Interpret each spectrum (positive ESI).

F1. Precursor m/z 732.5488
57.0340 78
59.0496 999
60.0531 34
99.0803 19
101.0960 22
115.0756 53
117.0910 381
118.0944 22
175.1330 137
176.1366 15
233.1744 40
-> Best structure, with high confidence: PPG (12), CC(O)COC(C)COC(C)COC(C)COC(C)COC(C)COC(C)COC(C)COC(C)COC(C)COC(C)COC(C)CO (C36H74O13, [M+NH4]+). Likely class: Organooxygen compounds. (p = 0.95). It comes off at 5.0 min.
Assigned peaks: 233.1744 = C12H25O4+; 175.1330 = C9H19O3+; 117.0910 = C6H13O2+; 115.0756 = C6H11O2+; 59.0496 = C3H7O+; 57.0340 = C3H5O+
Ranked candidates for C36H74O13 [M+NH4]+: PPG (12), CC(O)COC(C)COC(C)COC(C)COC(C)COC(C)COC(C)COC(C)COC(C)COC(C)COC(C)COC(C)CO 95%; not listed 5%

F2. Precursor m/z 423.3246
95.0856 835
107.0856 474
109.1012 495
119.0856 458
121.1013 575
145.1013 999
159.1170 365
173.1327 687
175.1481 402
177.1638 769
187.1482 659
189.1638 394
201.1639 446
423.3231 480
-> The ion is C29H43O2+. (p = 1.00). It comes off at 5.0 min.
Assigned peaks: 423.3231 = precursor; 201.1639 = C15H21+; 189.1638 = C14H21+; 187.1482 = C14H19+; 177.1638 = C13H21+; 175.1481 = C13H19+; 173.1327 = C13H17+; 159.1170 = C12H15+; 145.1013 = C11H13+; 121.1013 = C9H13+; 119.0856 = C9H11+; 109.1012 = C8H13+; 107.0856 = C8H11+; 95.0856 = C7H11+

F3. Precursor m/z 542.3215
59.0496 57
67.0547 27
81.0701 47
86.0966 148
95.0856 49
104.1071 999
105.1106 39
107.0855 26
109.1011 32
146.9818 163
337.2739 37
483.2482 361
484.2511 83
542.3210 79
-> C26H50NNaO7P+; most likely C26H50NO7P as [M+Na]+. No structure assigned. Likely class: Glycerophospholipids. (p = 0.96). It comes off at 5.1 min.
Assigned peaks: 542.3210 = precursor; 483.2482 = C23H41NaO7P+ (loss of C3H9N); 146.9818 = C2H5NaO4P+; 104.1071 = C5H14NO+; 95.0856 = C7H11+; 86.0966 = C5H12N+; 81.0701 = C6H9+; 59.0496 = C3H7O+

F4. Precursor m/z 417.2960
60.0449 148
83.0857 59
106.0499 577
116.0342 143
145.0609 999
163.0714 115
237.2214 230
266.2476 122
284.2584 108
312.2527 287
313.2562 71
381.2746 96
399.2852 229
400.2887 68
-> C21H41N2O6+; most likely C21H40N2O6 as [M+H]+. No structure assigned. Likely class: Carboxylic acids and derivatives. (p = 1.00). It comes off at 5.1 min.
Assigned peaks: 399.2852 = C21H39N2O5+ (loss of H2O); 381.2746 = C21H37N2O4+ (loss of 2 H2O); 312.2527 = C18H34NO3+; 284.2584 = C17H34NO2+; 266.2476 = C17H32NO+; 237.2214 = C16H29O+; 163.0714 = C5H11N2O4+; 145.0609 = C5H9N2O3+; 116.0342 = C4H6NO3+; 106.0499 = C3H8NO3+; 83.0857 = C6H11+; 60.0449 = C2H6NO+
Ranked candidates for C21H40N2O6 [M+H]+: CCCCCCCCCCCCCC(O)CC(=O)NCC(=O)NC(CO)C(=O)O (in silico) 15%; CC(C)CCCCCCCCCCC(O)CC(=O)NCC(=O)NC(CO)C(=O)O (in silico) 6%; not listed 79%

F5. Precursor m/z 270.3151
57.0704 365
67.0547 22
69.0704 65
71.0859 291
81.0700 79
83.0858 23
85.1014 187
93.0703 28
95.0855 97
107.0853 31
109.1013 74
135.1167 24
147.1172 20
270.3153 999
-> The ion is C18H40N+. Likely class: Organonitrogen compounds. (p = 1.00). It comes off at 5.1 min.
Assigned peaks: 270.3153 = precursor; 85.1014 = C6H13+; 83.0858 = C6H11+; 71.0859 = C5H11+; 69.0704 = C5H9+; 57.0704 = C4H9+

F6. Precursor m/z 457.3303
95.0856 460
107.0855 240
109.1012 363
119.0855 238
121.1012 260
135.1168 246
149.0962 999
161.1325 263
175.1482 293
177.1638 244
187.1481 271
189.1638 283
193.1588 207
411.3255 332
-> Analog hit: Betulonic acid | C=C(C)C1CCC2(C(=O)O)CCC3(C)C(CCC4C5(C)CCC(=O)C(C)(C)C5CCC43C)C12 | [M+H]+ | delta +1.9793 | +O -CH2. That gives C29H44O4 ([M+H]+). The scaffold is a hypothesis. It comes off at 5.1 min.
Assigned peaks: 411.3255 = C28H43O2+ (loss of CH2O2); 193.1588 = C13H21O+; 189.1638 = C14H21+; 187.1481 = C14H19+; 177.1638 = C13H21+; 175.1482 = C13H19+; 161.1325 = C12H17+; 149.0962 = C10H13O+; 135.1168 = C10H15+; 121.1012 = C9H13+; 119.0855 = C9H11+; 109.1012 = C8H13+; 107.0855 = C8H11+; 95.0856 = C7H11+

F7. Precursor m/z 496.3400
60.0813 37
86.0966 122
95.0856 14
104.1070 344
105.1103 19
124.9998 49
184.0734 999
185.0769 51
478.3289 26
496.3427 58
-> Lipid: LPC 16:0 (C24H50NO7P, [M+H]+). It comes off at 5.1 min.
Assigned peaks: 496.3427 = precursor; 184.0734 = C5H15NO4P+; 124.9998 = C2H6O4P+; 104.1070 = C5H14NO+; 86.0966 = C5H12N+

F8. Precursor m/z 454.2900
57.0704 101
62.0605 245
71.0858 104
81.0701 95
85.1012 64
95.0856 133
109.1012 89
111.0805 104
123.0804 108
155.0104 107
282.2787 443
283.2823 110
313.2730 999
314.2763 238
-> lysophosphatidylethanolamine; LPE 16:0; C21H44NO7P; [M+H]+. The spectrum gives chain length, not branching or attachment site. It comes off at 5.1 min.
Assigned peaks: 313.2730 = C19H37O3+; 282.2787 = C18H36NO+; 155.0104 = C3H8O5P+; 123.0804 = C8H11O+; 111.0805 = C7H11O+; 109.1012 = C8H13+; 95.0856 = C7H11+; 85.1012 = C6H13+; 81.0701 = C6H9+; 71.0858 = C5H11+; 62.0605 = C2H8NO+; 57.0704 = C4H9+

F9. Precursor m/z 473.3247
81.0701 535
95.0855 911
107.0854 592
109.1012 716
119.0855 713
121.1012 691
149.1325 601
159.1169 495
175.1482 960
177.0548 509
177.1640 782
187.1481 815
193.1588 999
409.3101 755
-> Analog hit: a known compound | C=C(C)C1CCC2(C(=O)O)CCC3(C)C(CCC4C5(C)CCC(=O)C(C)(C)C5C(O)CC43C)C12 | [M+H]+ | delta +1.9793 | +O -CH2. Likely C29H44O5, observed as [M+H]+. Treat the relationship as a lead only. It comes off at 5.1 min.
Assigned peaks: 409.3101 = C28H41O2+ (loss of CH2O2 + H2O); 193.1588 = C13H21O+; 187.1481 = C14H19+; 177.1640 = C13H21+; 175.1482 = C13H19+; 159.1169 = C12H15+; 149.1325 = C11H17+; 121.1012 = C9H13+; 119.0855 = C9H11+; 109.1012 = C8H13+; 107.0854 = C8H11+; 95.0855 = C7H11+; 81.0701 = C6H9+

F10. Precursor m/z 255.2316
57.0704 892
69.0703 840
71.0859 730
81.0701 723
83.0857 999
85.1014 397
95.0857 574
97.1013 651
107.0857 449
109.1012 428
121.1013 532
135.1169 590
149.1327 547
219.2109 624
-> The ion is C16H31O2+. Likely class: Fatty Acyls. (p = 1.00). It comes off at 5.1 min.
Assigned peaks: 219.2109 = C16H27+ (loss of 2 H2O); 135.1169 = C10H15+; 121.1013 = C9H13+; 109.1012 = C8H13+; 107.0857 = C8H11+; 97.1013 = C7H13+; 95.0857 = C7H11+; 85.1014 = C6H13+; 83.0857 = C6H11+; 81.0701 = C6H9+; 71.0859 = C5H11+; 69.0703 = C5H9+; 57.0704 = C4H9+

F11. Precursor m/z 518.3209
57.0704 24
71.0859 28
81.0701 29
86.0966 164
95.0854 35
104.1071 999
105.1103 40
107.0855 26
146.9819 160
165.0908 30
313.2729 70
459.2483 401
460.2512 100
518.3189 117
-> C24H50NO7P, seen as [M+Na]+: LPC 16:0. (lysophosphatidylcholine). It comes off at 5.2 min.
Assigned peaks: 518.3189 = precursor; 459.2483 = C21H41NaO7P+ (loss of C3H9N); 313.2729 = C19H37O3+; 146.9819 = C2H5NaO4P+; 107.0855 = C8H11+; 104.1071 = C5H14NO+; 95.0854 = C7H11+; 86.0966 = C5H12N+; 81.0701 = C6H9+; 71.0859 = C5H11+; 57.0704 = C4H9+

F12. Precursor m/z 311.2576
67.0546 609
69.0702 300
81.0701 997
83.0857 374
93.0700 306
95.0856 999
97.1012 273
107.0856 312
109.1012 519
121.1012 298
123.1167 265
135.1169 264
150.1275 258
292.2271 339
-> The ion is C19H35O3+. Likely class: Fatty Acyls. (p = 1.00). It comes off at 5.2 min.
Assigned peaks: 135.1169 = C10H15+; 123.1167 = C9H15+; 121.1012 = C9H13+; 109.1012 = C8H13+; 107.0856 = C8H11+; 97.1012 = C7H13+; 95.0856 = C7H11+; 93.0700 = C7H9+; 83.0857 = C6H11+; 81.0701 = C6H9+; 69.0702 = C5H9+; 67.0546 = C5H7+

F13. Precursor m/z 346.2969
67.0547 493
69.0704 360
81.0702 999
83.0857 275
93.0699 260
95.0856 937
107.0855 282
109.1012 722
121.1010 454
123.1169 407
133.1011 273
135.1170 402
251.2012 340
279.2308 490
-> C19H40NO4+; most likely C19H36O4 as [M+NH4]+. No structure assigned. (p = 0.92). It comes off at 5.2 min.
Assigned peaks: 279.2308 = C18H31O2+ (loss of CH9NO2); 251.2012 = C16H27O2+ (loss of C3H13NO2); 135.1170 = C10H15+; 133.1011 = C10H13+; 123.1169 = C9H15+; 121.1010 = C9H13+; 109.1012 = C8H13+; 107.0855 = C8H11+; 95.0856 = C7H11+; 93.0699 = C7H9+; 83.0857 = C6H11+; 81.0702 = C6H9+; 69.0704 = C5H9+; 67.0547 = C5H7+

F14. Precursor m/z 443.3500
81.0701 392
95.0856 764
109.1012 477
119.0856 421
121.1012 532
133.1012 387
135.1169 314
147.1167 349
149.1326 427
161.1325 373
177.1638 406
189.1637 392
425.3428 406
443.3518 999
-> Level 3: related to the [M+H-H2O]+ ion of 24(S)-hydroxycholesterol, CC(C)C(O)CCC(C)C1CCC2C3CC=C4CC(O)CCC4(C)C3CCC12C, with +C2H2O2 (+58.0055 Da). That gives C29H47O3+. The scaffold is a hypothesis. It comes off at 5.2 min.
Assigned peaks: 443.3518 = precursor; 425.3428 = C29H45O2+ (loss of H2O); 189.1637 = C14H21+; 177.1638 = C13H21+; 161.1325 = C12H17+; 149.1326 = C11H17+; 147.1167 = C11H15+; 135.1169 = C10H15+; 133.1012 = C10H13+; 121.1012 = C9H13+; 119.0856 = C9H11+; 109.1012 = C8H13+; 95.0856 = C7H11+; 81.0701 = C6H9+

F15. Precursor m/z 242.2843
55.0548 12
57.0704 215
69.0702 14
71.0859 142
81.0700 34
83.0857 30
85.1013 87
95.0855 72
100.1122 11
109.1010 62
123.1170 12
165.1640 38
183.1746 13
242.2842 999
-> The ion is C16H36N+. Likely class: Organonitrogen compounds. (p = 1.00). It comes off at 5.2 min.
Assigned peaks: 242.2842 = precursor; 100.1122 = C6H14N+; 85.1013 = C6H13+; 83.0857 = C6H11+; 71.0859 = C5H11+; 69.0702 = C5H9+; 57.0704 = C4H9+; 55.0548 = C4H7+

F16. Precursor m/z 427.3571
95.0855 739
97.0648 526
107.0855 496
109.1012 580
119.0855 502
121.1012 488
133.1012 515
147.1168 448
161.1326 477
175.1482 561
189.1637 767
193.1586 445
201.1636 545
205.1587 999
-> The ion is C29H47O2+. Likely class: Prenol lipids. (p = 1.00). It comes off at 5.2 min.
Assigned peaks: 205.1587 = C14H21O+; 201.1636 = C15H21+; 193.1586 = C13H21O+; 189.1637 = C14H21+; 175.1482 = C13H19+; 161.1326 = C12H17+; 147.1168 = C11H15+; 133.1012 = C10H13+; 121.1012 = C9H13+; 119.0855 = C9H11+; 109.1012 = C8H13+; 107.0855 = C8H11+; 97.0648 = C6H9O+; 95.0855 = C7H11+

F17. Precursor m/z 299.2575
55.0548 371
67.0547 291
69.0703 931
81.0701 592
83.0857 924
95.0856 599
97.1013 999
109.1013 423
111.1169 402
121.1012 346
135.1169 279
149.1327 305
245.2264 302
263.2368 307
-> The ion is C18H35O3+. (p = 1.00). It comes off at 5.2 min.
Assigned peaks: 263.2368 = C18H31O+ (loss of 2 H2O); 245.2264 = C18H29+ (loss of 3 H2O); 149.1327 = C11H17+; 135.1169 = C10H15+; 121.1012 = C9H13+; 111.1169 = C8H15+; 109.1013 = C8H13+; 97.1013 = C7H13+; 95.0856 = C7H11+; 83.0857 = C6H11+; 81.0701 = C6H9+; 69.0703 = C5H9+; 67.0547 = C5H7+; 55.0548 = C4H7+

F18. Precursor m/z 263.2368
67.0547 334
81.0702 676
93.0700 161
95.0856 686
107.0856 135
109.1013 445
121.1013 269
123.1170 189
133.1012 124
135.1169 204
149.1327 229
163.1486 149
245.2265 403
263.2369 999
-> The ion is C18H31O+. Likely class: Fatty Acyls. (p = 1.00). It comes off at 5.2 min.
Assigned peaks: 263.2369 = precursor; 245.2265 = C18H29+ (loss of H2O); 163.1486 = C12H19+; 149.1327 = C11H17+; 135.1169 = C10H15+; 133.1012 = C10H13+; 123.1170 = C9H15+; 121.1013 = C9H13+; 109.1013 = C8H13+; 107.0856 = C8H11+; 95.0856 = C7H11+; 93.0700 = C7H9+; 81.0702 = C6H9+; 67.0547 = C5H7+

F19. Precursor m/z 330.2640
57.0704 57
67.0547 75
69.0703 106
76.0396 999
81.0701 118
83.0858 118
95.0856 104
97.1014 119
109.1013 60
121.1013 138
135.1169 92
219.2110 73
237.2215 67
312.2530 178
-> [M+H]+, C18H35NO4, CCCCCCCCCCCCCC(O)CC(=O)NCC(=O)O, 3-hydroxyhexadecanoyl glycine [level 2] Branching and double-bond position are not determined by this spectrum. (Organic acids and derivatives > Carboxylic acids and derivatives). It comes off at 5.3 min.
Assigned peaks: 312.2530 = C18H34NO3+ (loss of H2O); 237.2215 = C16H29O+ (loss of C2H7NO3); 219.2110 = C16H27+; 135.1169 = C10H15+; 121.1013 = C9H13+; 109.1013 = C8H13+; 97.1014 = C7H13+; 95.0856 = C7H11+; 83.0858 = C6H11+; 81.0701 = C6H9+; 76.0396 = C2H6NO2+; 69.0703 = C5H9+; 67.0547 = C5H7+; 57.0704 = C4H9+

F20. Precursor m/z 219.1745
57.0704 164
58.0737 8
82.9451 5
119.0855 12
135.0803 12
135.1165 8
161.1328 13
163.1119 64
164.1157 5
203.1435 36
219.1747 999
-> The ion is C15H23O+. (p = 1.00). It comes off at 5.3 min.
Assigned peaks: 219.1747 = precursor; 203.1435 = C14H19O+ (loss of CH4); 163.1119 = C11H15O+ (loss of C4H8); 161.1328 = C12H17+ (loss of C3H6O); 135.1165 = C10H15+ (loss of C5H8O); 135.0803 = C9H11O+ (loss of C6H12); 119.0855 = C9H11+; 57.0704 = C4H9+

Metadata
Species: Mus musculus
Instrument: Q Exactive
Preparation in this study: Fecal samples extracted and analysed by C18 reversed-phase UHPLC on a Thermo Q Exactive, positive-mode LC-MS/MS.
Latitude and longitude as deposited: 42.06 N, 87.67 W
Medium: regular chow diet
Treatment: control (no sleep disruption)
Strain: C57BL/6N
Time: day 4 of sleep disruption
Method: C18 RP UHPLC, Q Exactive, positive mode
Material: feces
Dataset: ONR MouseStudy
Repository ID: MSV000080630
